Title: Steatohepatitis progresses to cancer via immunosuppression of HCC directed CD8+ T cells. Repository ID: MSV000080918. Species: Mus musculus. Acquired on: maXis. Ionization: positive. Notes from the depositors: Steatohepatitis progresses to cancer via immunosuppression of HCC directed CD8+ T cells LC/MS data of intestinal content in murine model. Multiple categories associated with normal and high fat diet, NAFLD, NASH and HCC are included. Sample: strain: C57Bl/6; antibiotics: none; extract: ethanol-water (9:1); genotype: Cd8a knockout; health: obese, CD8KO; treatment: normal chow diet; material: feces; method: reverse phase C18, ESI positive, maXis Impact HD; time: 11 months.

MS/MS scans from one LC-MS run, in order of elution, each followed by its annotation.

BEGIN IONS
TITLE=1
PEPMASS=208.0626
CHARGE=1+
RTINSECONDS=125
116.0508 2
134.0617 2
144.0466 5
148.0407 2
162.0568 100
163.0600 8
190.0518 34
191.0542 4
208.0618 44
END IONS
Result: Likely formula C10H9NO4 ([M+H]+, ion C10H10NO4+).
Peaks:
  m/z 208.0618 C10H10NO4+ precursor
  m/z 190.0518 C10H8NO3+ loss of H2O
  m/z 162.0568 C9H8NO2+ loss of CH2O2
  m/z 144.0466 C9H6NO+ loss of CH2O2 + H2O
Ranked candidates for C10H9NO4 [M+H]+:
  2-(6-hydroxy-2-oxo-1,3-dihydroindol-3-yl)acetic acid, O=C(O)CC1C(=O)Nc2cc(O)ccc21 0.08
  2-(7-hydroxy-2-oxo-1,3-dihydroindol-3-yl)acetic acid, O=C(O)CC1C(=O)Nc2c(O)cccc21 0.07
  2-(5-hydroxy-2-oxo-1,3-dihydroindol-3-yl)acetic acid, O=C(O)CC1C(=O)Nc2ccc(O)cc21 (in silico) 0.05
  none of these 0.80

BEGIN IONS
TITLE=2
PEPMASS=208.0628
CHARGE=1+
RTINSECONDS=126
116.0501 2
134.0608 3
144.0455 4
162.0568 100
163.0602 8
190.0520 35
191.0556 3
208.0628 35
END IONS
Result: Likely formula C10H9NO4 ([M+H]+, ion C10H10NO4+).
Peaks:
  m/z 208.0628 C10H10NO4+ precursor
  m/z 190.0520 C10H8NO3+ loss of H2O
  m/z 162.0568 C9H8NO2+ loss of CH2O2
Ranked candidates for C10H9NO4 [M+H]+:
  2-(6-hydroxy-2-oxo-1,3-dihydroindol-3-yl)acetic acid, O=C(O)CC1C(=O)Nc2cc(O)ccc21 0.08
  2-(7-hydroxy-2-oxo-1,3-dihydroindol-3-yl)acetic acid, O=C(O)CC1C(=O)Nc2c(O)cccc21 0.07
  2-(5-hydroxy-2-oxo-1,3-dihydroindol-3-yl)acetic acid, O=C(O)CC1C(=O)Nc2ccc(O)cc21 (in silico) 0.05
  none of these 0.80

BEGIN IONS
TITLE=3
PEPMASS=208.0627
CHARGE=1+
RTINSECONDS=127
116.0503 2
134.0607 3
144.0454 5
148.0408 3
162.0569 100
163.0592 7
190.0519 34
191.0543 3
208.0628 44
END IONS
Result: Likely formula C10H9NO4 ([M+H]+, ion C10H10NO4+).
Peaks:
  m/z 208.0628 C10H10NO4+ precursor
  m/z 190.0519 C10H8NO3+ loss of H2O
  m/z 162.0569 C9H8NO2+ loss of CH2O2
  m/z 144.0454 C9H6NO+ loss of CH2O2 + H2O
Ranked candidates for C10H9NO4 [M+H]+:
  2-(6-hydroxy-2-oxo-1,3-dihydroindol-3-yl)acetic acid, O=C(O)CC1C(=O)Nc2cc(O)ccc21 0.08
  2-(7-hydroxy-2-oxo-1,3-dihydroindol-3-yl)acetic acid, O=C(O)CC1C(=O)Nc2c(O)cccc21 0.07
  2-(5-hydroxy-2-oxo-1,3-dihydroindol-3-yl)acetic acid, O=C(O)CC1C(=O)Nc2ccc(O)cc21 (in silico) 0.05
  none of these 0.80

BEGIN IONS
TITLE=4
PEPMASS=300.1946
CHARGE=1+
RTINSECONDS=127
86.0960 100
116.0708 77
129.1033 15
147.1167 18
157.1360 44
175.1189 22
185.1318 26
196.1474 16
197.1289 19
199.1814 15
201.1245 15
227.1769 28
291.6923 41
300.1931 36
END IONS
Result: Likely formula C14H25N3O4 ([M+H]+, ion C14H26N3O4+).
Peaks:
  m/z 300.1931 C14H26N3O4+ precursor
  m/z 227.1769 C12H23N2O2+ loss of C2H3NO2
  m/z 201.1245 C9H17N2O3+ loss of C5H9NO
  m/z 199.1814 C11H23N2O+
  m/z 197.1289 C10H17N2O2+
  m/z 157.1360 C8H17N2O+
  m/z 147.1167 C11H15+
  m/z 129.1033 C6H13N2O+
  m/z 116.0708 C5H10NO2+
  m/z 86.0960 C5H12N+

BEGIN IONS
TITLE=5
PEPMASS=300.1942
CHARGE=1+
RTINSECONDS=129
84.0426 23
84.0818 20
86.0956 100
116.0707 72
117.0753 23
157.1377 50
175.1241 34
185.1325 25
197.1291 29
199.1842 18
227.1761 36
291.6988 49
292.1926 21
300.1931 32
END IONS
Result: Likely formula C14H25N3O4 ([M+H]+, ion C14H26N3O4+).
Peaks:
  m/z 300.1931 C14H26N3O4+ precursor
  m/z 227.1761 C12H23N2O2+ loss of C2H3NO2
  m/z 197.1291 C10H17N2O2+
  m/z 175.1241 C11H15N2+
  m/z 116.0707 C5H10NO2+
  m/z 86.0956 C5H12N+
  m/z 84.0818 C5H10N+

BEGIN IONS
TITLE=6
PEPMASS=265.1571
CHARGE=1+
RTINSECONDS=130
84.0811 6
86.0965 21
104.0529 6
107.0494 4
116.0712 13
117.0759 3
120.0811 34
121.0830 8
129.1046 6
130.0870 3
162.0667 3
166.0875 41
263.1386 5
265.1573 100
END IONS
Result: Likely formula C14H20N2O3 ([M+H]+, ion C14H21N2O3+). Likely class: Carboxylic acids and derivatives.
Peaks:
  m/z 265.1573 C14H21N2O3+ precursor
  m/z 166.0875 C9H12NO2+ loss of C5H9NO
  m/z 130.0870 C6H12NO2+
  m/z 129.1046 C6H13N2O+
  m/z 120.0811 C8H10N+
  m/z 116.0712 C5H10NO2+
  m/z 107.0494 C7H7O+
  m/z 86.0965 C5H12N+
  m/z 84.0811 C5H10N+
Ranked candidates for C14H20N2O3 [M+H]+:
  Valylphenylalanine, CC(C)C(N)C(=O)NC(Cc1ccccc1)C(=O)O 0.30
  none of these 0.70

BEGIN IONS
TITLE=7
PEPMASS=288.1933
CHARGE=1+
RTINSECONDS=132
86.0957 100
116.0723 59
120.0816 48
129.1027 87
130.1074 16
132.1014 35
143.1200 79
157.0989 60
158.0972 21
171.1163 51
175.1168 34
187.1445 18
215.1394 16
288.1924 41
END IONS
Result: Likely formula C13H25N3O4 ([M+H]+, ion C13H26N3O4+).
Peaks:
  m/z 288.1924 C13H26N3O4+ precursor
  m/z 215.1394 C10H19N2O3+ loss of C3H7NO
  m/z 187.1445 C9H19N2O2+
  m/z 158.0972 C11H12N+
  m/z 157.0989 C7H13N2O2+
  m/z 143.1200 C7H15N2O+
  m/z 132.1014 C6H14NO2+
  m/z 129.1027 C6H13N2O+
  m/z 120.0816 C8H10N+
  m/z 116.0723 C5H10NO2+
  m/z 86.0957 C5H12N+
Ranked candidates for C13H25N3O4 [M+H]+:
  Gly-Val-Leu, CC(C)CC(NC(=O)C(NC(=O)CN)C(C)C)C(=O)O 0.16
  Gly-Leu-Val, CC(C)CC(NC(=O)CN)C(=O)NC(C(=O)O)C(C)C 0.11
  Gly-Val-Ile, CCC(C)C(NC(=O)C(NC(=O)CN)C(C)C)C(=O)O 0.09
  Gly-Ile-Val, CCC(C)C(NC(=O)CN)C(=O)NC(C(=O)O)C(C)C 0.07
  none of these 0.57

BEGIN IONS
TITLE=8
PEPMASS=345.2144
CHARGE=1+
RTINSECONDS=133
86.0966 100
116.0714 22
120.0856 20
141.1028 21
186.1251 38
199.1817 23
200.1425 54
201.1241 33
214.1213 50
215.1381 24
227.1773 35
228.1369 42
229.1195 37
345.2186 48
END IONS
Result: Likely formula C15H28N4O5 ([M+H]+, ion C15H29N4O5+).
Peaks:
  m/z 345.2186 C15H29N4O5+ precursor
  m/z 229.1195 C10H17N2O4+
  m/z 228.1369 C10H18N3O3+
  m/z 227.1773 C12H23N2O2+
  m/z 215.1381 C10H19N2O3+
  m/z 201.1241 C9H17N2O3+
  m/z 199.1817 C11H23N2O+
  m/z 186.1251 C8H16N3O2+
  m/z 141.1028 C7H13N2O+
  m/z 116.0714 C5H10NO2+
  m/z 86.0966 C5H12N+

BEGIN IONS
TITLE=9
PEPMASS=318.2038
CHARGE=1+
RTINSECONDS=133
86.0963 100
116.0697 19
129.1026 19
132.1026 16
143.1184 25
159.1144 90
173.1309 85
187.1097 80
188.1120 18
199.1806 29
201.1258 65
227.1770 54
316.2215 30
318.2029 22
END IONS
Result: Likely formula C14H27N3O5 ([M+H]+, ion C14H28N3O5+). Likely class: Carboxylic acids and derivatives.
Peaks:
  m/z 318.2029 C14H28N3O5+ precursor
  m/z 227.1770 C12H23N2O2+ loss of C2H5NO3
  m/z 201.1258 C9H17N2O3+
  m/z 199.1806 C11H23N2O+
  m/z 187.1097 C8H15N2O3+
  m/z 173.1309 C8H17N2O2+
  m/z 159.1144 C7H15N2O2+
  m/z 143.1184 C7H15N2O+
  m/z 132.1026 C6H14NO2+
  m/z 129.1026 C6H13N2O+
  m/z 116.0697 C5H10NO2+
  m/z 86.0963 C5H12N+

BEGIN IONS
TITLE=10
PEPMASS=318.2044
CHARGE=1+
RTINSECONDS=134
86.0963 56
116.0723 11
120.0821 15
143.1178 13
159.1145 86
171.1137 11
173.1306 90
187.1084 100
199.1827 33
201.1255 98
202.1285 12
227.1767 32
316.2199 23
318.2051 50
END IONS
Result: Likely formula C14H27N3O5 ([M+H]+, ion C14H28N3O5+). Likely class: Carboxylic acids and derivatives.
Peaks:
  m/z 318.2051 C14H28N3O5+ precursor
  m/z 227.1767 C12H23N2O2+ loss of C2H5NO3
  m/z 201.1255 C9H17N2O3+
  m/z 199.1827 C11H23N2O+
  m/z 187.1084 C8H15N2O3+
  m/z 173.1306 C8H17N2O2+
  m/z 171.1137 C8H15N2O2+
  m/z 159.1145 C7H15N2O2+
  m/z 143.1178 C7H15N2O+
  m/z 120.0821 C8H10N+
  m/z 116.0723 C5H10NO2+
  m/z 86.0963 C5H12N+

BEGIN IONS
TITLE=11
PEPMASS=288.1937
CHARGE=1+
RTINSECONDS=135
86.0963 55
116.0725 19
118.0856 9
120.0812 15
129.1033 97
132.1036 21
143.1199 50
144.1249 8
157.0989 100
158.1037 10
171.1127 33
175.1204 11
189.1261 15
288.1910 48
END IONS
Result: Likely formula C13H25N3O4 ([M+H]+, ion C13H26N3O4+).
Peaks:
  m/z 288.1910 C13H26N3O4+ precursor
  m/z 189.1261 C8H17N2O3+ loss of C5H9NO
  m/z 171.1127 C8H15N2O2+
  m/z 157.0989 C7H13N2O2+
  m/z 143.1199 C7H15N2O+
  m/z 132.1036 C6H14NO2+
  m/z 129.1033 C6H13N2O+
  m/z 120.0812 C8H10N+
  m/z 118.0856 C5H12NO2+
  m/z 116.0725 C5H10NO2+
  m/z 86.0963 C5H12N+

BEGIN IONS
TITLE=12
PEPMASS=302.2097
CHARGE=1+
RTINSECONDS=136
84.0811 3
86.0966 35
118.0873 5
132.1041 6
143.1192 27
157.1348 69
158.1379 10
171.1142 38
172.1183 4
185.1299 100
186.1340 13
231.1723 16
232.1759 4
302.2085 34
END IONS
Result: Likely formula C14H27N3O4 ([M+H]+, ion C14H28N3O4+).
Peaks:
  m/z 302.2085 C14H28N3O4+ precursor
  m/z 231.1723 C11H23N2O3+ loss of C3H5NO
  m/z 185.1299 C9H17N2O2+
  m/z 171.1142 C8H15N2O2+
  m/z 157.1348 C8H17N2O+
  m/z 143.1192 C7H15N2O+
  m/z 132.1041 C6H14NO2+
  m/z 118.0873 C5H12NO2+
  m/z 86.0966 C5H12N+
Ranked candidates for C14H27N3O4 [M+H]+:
  Ala-Leu-Val, CC(C)CC(NC(=O)C(C)N)C(=O)NC(C(=O)O)C(C)C 0.18
  Ala-Ile-Val, CCC(C)C(NC(=O)C(C)N)C(=O)NC(C(=O)O)C(C)C 0.09
  Ala-Val-Leu, CC(C)CC(NC(=O)C(NC(=O)C(C)N)C(C)C)C(=O)O 0.03
  none of these 0.70

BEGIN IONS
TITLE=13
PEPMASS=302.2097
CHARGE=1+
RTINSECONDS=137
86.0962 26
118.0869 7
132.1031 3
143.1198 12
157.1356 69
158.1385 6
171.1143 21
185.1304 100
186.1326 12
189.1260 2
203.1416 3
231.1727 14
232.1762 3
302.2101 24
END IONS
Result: Likely formula C14H27N3O4 ([M+H]+, ion C14H28N3O4+).
Peaks:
  m/z 302.2101 C14H28N3O4+ precursor
  m/z 231.1727 C11H23N2O3+ loss of C3H5NO
  m/z 185.1304 C9H17N2O2+
  m/z 171.1143 C8H15N2O2+
  m/z 157.1356 C8H17N2O+
  m/z 143.1198 C7H15N2O+
  m/z 118.0869 C5H12NO2+
  m/z 86.0962 C5H12N+
Ranked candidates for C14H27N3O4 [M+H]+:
  Ala-Leu-Val, CC(C)CC(NC(=O)C(C)N)C(=O)NC(C(=O)O)C(C)C 0.18
  Ala-Ile-Val, CCC(C)C(NC(=O)C(C)N)C(=O)NC(C(=O)O)C(C)C 0.09
  Ala-Val-Leu, CC(C)CC(NC(=O)C(NC(=O)C(C)N)C(C)C)C(=O)O 0.03
  none of these 0.70

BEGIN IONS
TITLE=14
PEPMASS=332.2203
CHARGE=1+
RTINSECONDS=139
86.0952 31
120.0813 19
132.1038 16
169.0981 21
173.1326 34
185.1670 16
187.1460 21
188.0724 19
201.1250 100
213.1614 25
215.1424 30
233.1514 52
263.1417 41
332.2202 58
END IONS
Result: Likely formula C15H29N3O5 ([M+H]+, ion C15H30N3O5+).
Peaks:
  m/z 332.2202 C15H30N3O5+ precursor
  m/z 233.1514 C10H21N2O4+ loss of C5H9NO
  m/z 213.1614 C11H21N2O2+
  m/z 201.1250 C9H17N2O3+
  m/z 187.1460 C9H19N2O2+
  m/z 185.1670 C10H21N2O+
  m/z 173.1326 C13H17+
  m/z 169.0981 C8H13N2O2+
  m/z 132.1038 C6H14NO2+
  m/z 120.0813 C8H10N+
  m/z 86.0952 C5H12N+

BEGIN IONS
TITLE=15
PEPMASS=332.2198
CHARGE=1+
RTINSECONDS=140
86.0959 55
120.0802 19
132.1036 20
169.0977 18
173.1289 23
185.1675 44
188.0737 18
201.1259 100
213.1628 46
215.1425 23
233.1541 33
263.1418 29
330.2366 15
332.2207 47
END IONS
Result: Likely formula C15H29N3O5 ([M+H]+, ion C15H30N3O5+).
Peaks:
  m/z 332.2207 C15H30N3O5+ precursor
  m/z 213.1628 C11H21N2O2+
  m/z 201.1259 C9H17N2O3+
  m/z 185.1675 C10H21N2O+
  m/z 173.1289 C8H17N2O2+
  m/z 169.0977 C8H13N2O2+
  m/z 132.1036 C6H14NO2+
  m/z 120.0802 C8H10N+
  m/z 86.0959 C5H12N+

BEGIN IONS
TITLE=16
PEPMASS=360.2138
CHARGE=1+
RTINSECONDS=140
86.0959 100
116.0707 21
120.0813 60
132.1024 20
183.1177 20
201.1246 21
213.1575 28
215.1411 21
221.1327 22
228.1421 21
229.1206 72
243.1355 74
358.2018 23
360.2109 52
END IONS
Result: Likely formula C16H29N3O6 ([M+H]+, ion C16H30N3O6+).
Peaks:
  m/z 360.2109 C16H30N3O6+ precursor
  m/z 243.1355 C11H19N2O4+
  m/z 229.1206 C10H17N2O4+
  m/z 228.1421 C15H18NO+
  m/z 215.1411 C10H19N2O3+
  m/z 201.1246 C9H17N2O3+
  m/z 183.1177 C14H15+
  m/z 132.1024 C6H14NO2+
  m/z 120.0813 C8H10N+
  m/z 116.0707 C5H10NO2+
  m/z 86.0959 C5H12N+

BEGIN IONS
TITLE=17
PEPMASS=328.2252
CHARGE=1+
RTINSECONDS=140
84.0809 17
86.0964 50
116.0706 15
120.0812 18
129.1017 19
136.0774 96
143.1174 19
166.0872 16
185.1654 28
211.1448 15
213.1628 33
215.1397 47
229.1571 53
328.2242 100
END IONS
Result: Likely formula C16H29N3O4 ([M+H]+, ion C16H30N3O4+).
Peaks:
  m/z 328.2242 C16H30N3O4+ precursor
  m/z 229.1571 C11H21N2O3+ loss of C5H9NO
  m/z 215.1397 C10H19N2O3+
  m/z 213.1628 C11H21N2O2+
  m/z 211.1448 C11H19N2O2+
  m/z 185.1654 C10H21N2O+
  m/z 166.0872 C9H12NO2+
  m/z 143.1174 C7H15N2O+
  m/z 136.0774 C8H10NO+
  m/z 129.1017 C6H13N2O+
  m/z 120.0812 C8H10N+
  m/z 116.0706 C5H10NO2+
  m/z 86.0964 C5H12N+
  m/z 84.0809 C5H10N+
Ranked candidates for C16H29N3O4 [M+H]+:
  CCC(C)C(NC(=O)C1CCCN1C(=O)C(N)C(C)C)C(=O)O 0.24
  Diprotin B, CC(C)CC(NC(=O)C1CCCN1C(=O)C(N)C(C)C)C(=O)O 0.17
  Ile-Pro-Val, CCC(C)C(N)C(=O)N1CCCC1C(=O)NC(C(=O)O)C(C)C 0.07
  none of these 0.52

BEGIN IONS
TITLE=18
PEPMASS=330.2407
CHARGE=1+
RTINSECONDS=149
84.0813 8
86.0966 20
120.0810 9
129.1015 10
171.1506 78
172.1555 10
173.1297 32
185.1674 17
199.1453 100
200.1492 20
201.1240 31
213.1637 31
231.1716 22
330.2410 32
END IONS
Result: Likely formula C16H31N3O4 ([M+H]+, ion C16H32N3O4+).
Peaks:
  m/z 330.2410 C16H32N3O4+ precursor
  m/z 231.1716 C11H23N2O3+ loss of C5H9NO
  m/z 201.1240 C9H17N2O3+
  m/z 199.1453 C10H19N2O2+
  m/z 185.1674 C10H21N2O+
  m/z 173.1297 C8H17N2O2+
  m/z 171.1506 C9H19N2O+
  m/z 129.1015 C6H13N2O+
  m/z 120.0810 C8H10N+
  m/z 86.0966 C5H12N+
  m/z 84.0813 C5H10N+
Ranked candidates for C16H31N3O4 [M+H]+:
  Val-Val-Ile, CCC(C)C(NC(=O)C(NC(=O)C(N)C(C)C)C(C)C)C(=O)O 0.16
  Val-Val-Leu, CC(C)CC(NC(=O)C(NC(=O)C(N)C(C)C)C(C)C)C(=O)O 0.12
  none of these 0.72

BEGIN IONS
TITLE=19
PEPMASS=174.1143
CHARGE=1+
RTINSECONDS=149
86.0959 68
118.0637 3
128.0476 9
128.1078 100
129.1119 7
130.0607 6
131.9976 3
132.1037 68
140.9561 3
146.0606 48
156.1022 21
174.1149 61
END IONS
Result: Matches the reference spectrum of N-acetyl-l-leucine. Formula C8H15NO3, ion [M+H]+, structure CC(=O)NC(CC(C)C)C(=O)O. No standard was run, so an isomer is possible. Belongs to Carboxylic acids and derivatives.
Peaks:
  m/z 174.1149 C8H16NO3+ precursor
  m/z 156.1022 C8H14NO2+ loss of H2O
  m/z 132.1037 C6H14NO2+ loss of C2H2O
  m/z 128.1078 C7H14NO+ loss of CH2O2
  m/z 86.0959 C5H12N+ loss of C3H4O3

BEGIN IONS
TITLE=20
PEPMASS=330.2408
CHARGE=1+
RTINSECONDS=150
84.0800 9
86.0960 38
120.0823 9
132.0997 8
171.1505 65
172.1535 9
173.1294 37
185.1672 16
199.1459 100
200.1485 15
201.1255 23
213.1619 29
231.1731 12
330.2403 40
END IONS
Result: Likely formula C16H31N3O4 ([M+H]+, ion C16H32N3O4+).
Peaks:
  m/z 330.2403 C16H32N3O4+ precursor
  m/z 231.1731 C11H23N2O3+ loss of C5H9NO
  m/z 213.1619 C11H21N2O2+
  m/z 201.1255 C9H17N2O3+
  m/z 199.1459 C10H19N2O2+
  m/z 185.1672 C10H21N2O+
  m/z 173.1294 C8H17N2O2+
  m/z 171.1505 C9H19N2O+
  m/z 120.0823 C8H10N+
  m/z 86.0960 C5H12N+
  m/z 84.0800 C5H10N+
Ranked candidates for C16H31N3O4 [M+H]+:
  Val-Val-Ile, CCC(C)C(NC(=O)C(NC(=O)C(N)C(C)C)C(C)C)C(=O)O 0.16
  Val-Val-Leu, CC(C)CC(NC(=O)C(NC(=O)C(N)C(C)C)C(C)C)C(=O)O 0.12
  none of these 0.72

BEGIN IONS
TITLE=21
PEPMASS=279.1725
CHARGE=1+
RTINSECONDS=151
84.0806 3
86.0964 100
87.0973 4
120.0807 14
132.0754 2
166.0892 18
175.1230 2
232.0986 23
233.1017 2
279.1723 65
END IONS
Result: Likely formula C15H22N2O3 ([M+H]+, ion C15H23N2O3+). Likely class: Carboxylic acids and derivatives.
Peaks:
  m/z 279.1723 C15H23N2O3+ precursor
  m/z 166.0892 C9H12NO2+
  m/z 120.0807 C8H10N+
  m/z 86.0964 C5H12N+
Ranked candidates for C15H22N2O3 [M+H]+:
  H-Leu-Phe-OH, CC(C)CC(N)C(=O)NC(Cc1ccccc1)C(=O)O 0.17
  H-Ile-Phe, CCC(C)C(N)C(=O)NC(Cc1ccccc1)C(=O)O 0.13
  none of these 0.70

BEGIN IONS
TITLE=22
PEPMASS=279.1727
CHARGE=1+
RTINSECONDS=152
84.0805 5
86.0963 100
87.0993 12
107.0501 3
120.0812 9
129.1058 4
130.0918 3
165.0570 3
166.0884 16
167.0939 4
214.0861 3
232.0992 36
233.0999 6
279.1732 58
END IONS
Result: Likely formula C15H22N2O3 ([M+H]+, ion C15H23N2O3+). Likely class: Carboxylic acids and derivatives.
Peaks:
  m/z 279.1732 C15H23N2O3+ precursor
  m/z 166.0884 C9H12NO2+
  m/z 120.0812 C8H10N+
  m/z 86.0963 C5H12N+
  m/z 84.0805 C5H10N+
Ranked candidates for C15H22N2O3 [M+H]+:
  H-Leu-Phe-OH, CC(C)CC(N)C(=O)NC(Cc1ccccc1)C(=O)O 0.10
  H-Ile-Phe, CCC(C)C(N)C(=O)NC(Cc1ccccc1)C(=O)O 0.09
  none of these 0.81

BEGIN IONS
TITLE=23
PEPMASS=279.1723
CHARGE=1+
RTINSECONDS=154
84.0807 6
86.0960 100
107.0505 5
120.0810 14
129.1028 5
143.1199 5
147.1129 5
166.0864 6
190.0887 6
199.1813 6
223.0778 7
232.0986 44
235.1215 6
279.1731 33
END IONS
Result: Likely formula C15H22N2O3 ([M+H]+, ion C15H23N2O3+). Likely class: Carboxylic acids and derivatives.
Peaks:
  m/z 279.1731 C15H23N2O3+ precursor
  m/z 190.0887 C11H12NO2+ loss of C4H11NO
  m/z 166.0864 C9H12NO2+
  m/z 147.1129 C6H15N2O2+
  m/z 143.1199 C7H15N2O+
  m/z 129.1028 C6H13N2O+
  m/z 120.0810 C8H10N+
  m/z 107.0505 C7H7O+
  m/z 86.0960 C5H12N+
  m/z 84.0807 C5H10N+
Ranked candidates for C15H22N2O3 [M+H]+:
  H-Ile-Phe, CCC(C)C(N)C(=O)NC(Cc1ccccc1)C(=O)O 0.16
  H-Leu-Phe-OH, CC(C)CC(N)C(=O)NC(Cc1ccccc1)C(=O)O 0.15
  none of these 0.69

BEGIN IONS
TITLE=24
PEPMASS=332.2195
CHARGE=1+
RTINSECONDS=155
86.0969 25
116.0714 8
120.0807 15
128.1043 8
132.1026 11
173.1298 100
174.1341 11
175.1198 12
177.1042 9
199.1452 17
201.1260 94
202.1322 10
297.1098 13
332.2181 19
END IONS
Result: Likely formula C15H29N3O5 ([M+H]+, ion C15H30N3O5+). Likely class: Carboxylic acids and derivatives.
Peaks:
  m/z 332.2181 C15H30N3O5+ precursor
  m/z 201.1260 C9H17N2O3+
  m/z 199.1452 C10H19N2O2+
  m/z 177.1042 C10H13N2O+
  m/z 173.1298 C8H17N2O2+
  m/z 132.1026 C6H14NO2+
  m/z 120.0807 C8H10N+
  m/z 116.0714 C5H10NO2+
  m/z 86.0969 C5H12N+
Ranked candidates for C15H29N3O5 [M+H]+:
  Ser-Leu-Leu, CC(C)CC(NC(=O)C(CC(C)C)NC(=O)C(N)CO)C(=O)O 0.23
  Ser-Leu-Ile, CCC(C)C(NC(=O)C(CC(C)C)NC(=O)C(N)CO)C(=O)O 0.09
  Ser-Ile-Leu, CCC(C)C(NC(=O)C(N)CO)C(=O)NC(CC(C)C)C(=O)O 0.07
  Ser-Ile-Ile, CCC(C)C(NC(=O)C(NC(=O)C(N)CO)C(C)CC)C(=O)O 0.05
  none of these 0.56

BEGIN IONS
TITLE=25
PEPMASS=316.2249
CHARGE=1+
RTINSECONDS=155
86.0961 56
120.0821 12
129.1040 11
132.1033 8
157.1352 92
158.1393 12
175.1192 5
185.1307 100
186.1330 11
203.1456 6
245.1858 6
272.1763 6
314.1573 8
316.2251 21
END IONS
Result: Likely formula C15H29N3O4 ([M+H]+, ion C15H30N3O4+).
Peaks:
  m/z 316.2251 C15H30N3O4+ precursor
  m/z 245.1858 C12H25N2O3+ loss of C3H5NO
  m/z 203.1456 C14H19O+
  m/z 185.1307 C9H17N2O2+
  m/z 157.1352 C8H17N2O+
  m/z 132.1033 C6H14NO2+
  m/z 129.1040 C6H13N2O+
  m/z 120.0821 C8H10N+
  m/z 86.0961 C5H12N+

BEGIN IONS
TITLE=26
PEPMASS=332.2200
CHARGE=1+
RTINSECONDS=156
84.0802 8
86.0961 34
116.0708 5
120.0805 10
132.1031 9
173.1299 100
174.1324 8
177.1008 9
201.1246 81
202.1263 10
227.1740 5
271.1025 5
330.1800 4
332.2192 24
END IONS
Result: Likely formula C15H29N3O5 ([M+H]+, ion C15H30N3O5+). Likely class: Carboxylic acids and derivatives.
Peaks:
  m/z 332.2192 C15H30N3O5+ precursor
  m/z 201.1246 C9H17N2O3+
  m/z 173.1299 C8H17N2O2+
  m/z 132.1031 C6H14NO2+
  m/z 120.0805 C8H10N+
  m/z 116.0708 C5H10NO2+
  m/z 86.0961 C5H12N+
  m/z 84.0802 C5H10N+
Ranked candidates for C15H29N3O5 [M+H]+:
  Ser-Leu-Leu, CC(C)CC(NC(=O)C(CC(C)C)NC(=O)C(N)CO)C(=O)O 0.23
  Ser-Leu-Ile, CCC(C)C(NC(=O)C(CC(C)C)NC(=O)C(N)CO)C(=O)O 0.09
  Ser-Ile-Leu, CCC(C)C(NC(=O)C(N)CO)C(=O)NC(CC(C)C)C(=O)O 0.07
  Ser-Ile-Ile, CCC(C)C(NC(=O)C(NC(=O)C(N)CO)C(C)CC)C(=O)O 0.05
  none of these 0.56

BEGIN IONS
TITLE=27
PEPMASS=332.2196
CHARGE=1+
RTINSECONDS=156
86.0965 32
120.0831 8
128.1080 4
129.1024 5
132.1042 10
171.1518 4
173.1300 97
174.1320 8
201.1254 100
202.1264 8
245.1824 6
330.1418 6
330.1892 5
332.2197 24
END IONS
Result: Likely formula C15H29N3O5 ([M+H]+, ion C15H30N3O5+).
Peaks:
  m/z 332.2197 C15H30N3O5+ precursor
  m/z 201.1254 C9H17N2O3+
  m/z 173.1300 C8H17N2O2+
  m/z 171.1518 C9H19N2O+
  m/z 132.1042 C6H14NO2+
  m/z 129.1024 C6H13N2O+
  m/z 128.1080 C7H14NO+
  m/z 120.0831 C8H10N+
  m/z 86.0965 C5H12N+
Ranked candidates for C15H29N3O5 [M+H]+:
  Ser-Leu-Leu, CC(C)CC(NC(=O)C(CC(C)C)NC(=O)C(N)CO)C(=O)O 0.23
  Ser-Leu-Ile, CCC(C)C(NC(=O)C(CC(C)C)NC(=O)C(N)CO)C(=O)O 0.09
  Ser-Ile-Leu, CCC(C)C(NC(=O)C(N)CO)C(=O)NC(CC(C)C)C(=O)O 0.07
  Ser-Ile-Ile, CCC(C)C(NC(=O)C(NC(=O)C(N)CO)C(C)CC)C(=O)O 0.05
  none of these 0.56

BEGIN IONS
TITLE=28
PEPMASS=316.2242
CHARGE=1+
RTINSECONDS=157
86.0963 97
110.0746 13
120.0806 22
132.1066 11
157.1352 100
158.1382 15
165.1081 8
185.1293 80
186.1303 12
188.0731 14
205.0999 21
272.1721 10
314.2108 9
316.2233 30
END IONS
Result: Likely formula C15H29N3O4 ([M+H]+, ion C15H30N3O4+).
Peaks:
  m/z 316.2233 C15H30N3O4+ precursor
  m/z 185.1293 C9H17N2O2+
  m/z 157.1352 C8H17N2O+
  m/z 120.0806 C8H10N+
  m/z 86.0963 C5H12N+

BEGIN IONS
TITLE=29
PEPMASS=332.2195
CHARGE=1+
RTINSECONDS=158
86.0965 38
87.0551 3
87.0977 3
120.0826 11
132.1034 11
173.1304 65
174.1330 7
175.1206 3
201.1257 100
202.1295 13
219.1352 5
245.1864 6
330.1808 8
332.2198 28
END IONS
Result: Likely formula C15H29N3O5 ([M+H]+, ion C15H30N3O5+). Likely class: Carboxylic acids and derivatives.
Peaks:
  m/z 332.2198 C15H30N3O5+ precursor
  m/z 245.1864 C12H25N2O3+ loss of C3H5NO2
  m/z 219.1352 C9H19N2O4+
  m/z 201.1257 C9H17N2O3+
  m/z 173.1304 C8H17N2O2+
  m/z 132.1034 C6H14NO2+
  m/z 120.0826 C8H10N+
  m/z 86.0965 C5H12N+
Ranked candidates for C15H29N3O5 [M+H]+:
  Ser-Leu-Leu, CC(C)CC(NC(=O)C(CC(C)C)NC(=O)C(N)CO)C(=O)O 0.23
  Ser-Leu-Ile, CCC(C)C(NC(=O)C(CC(C)C)NC(=O)C(N)CO)C(=O)O 0.09
  Ser-Ile-Leu, CCC(C)C(NC(=O)C(N)CO)C(=O)NC(CC(C)C)C(=O)O 0.07
  Ser-Ile-Ile, CCC(C)C(NC(=O)C(NC(=O)C(N)CO)C(C)CC)C(=O)O 0.05
  none of these 0.56

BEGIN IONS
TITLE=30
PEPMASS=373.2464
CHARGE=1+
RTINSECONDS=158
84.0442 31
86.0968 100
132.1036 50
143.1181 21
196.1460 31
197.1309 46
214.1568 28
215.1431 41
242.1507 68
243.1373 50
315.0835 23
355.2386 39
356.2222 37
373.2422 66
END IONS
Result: Likely formula C17H32N4O5 ([M+H]+, ion C17H33N4O5+).
Peaks:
  m/z 356.2222 C17H30N3O5+ loss of NH3
  m/z 355.2386 C17H31N4O4+ loss of H2O
  m/z 242.1507 C11H20N3O3+
  m/z 215.1431 C15H19O+
  m/z 214.1568 C10H20N3O2+
  m/z 197.1309 C10H17N2O2+
  m/z 196.1460 C10H18N3O+
  m/z 143.1181 C7H15N2O+
  m/z 132.1036 C6H14NO2+
  m/z 86.0968 C5H12N+
  m/z 84.0442 C4H6NO+
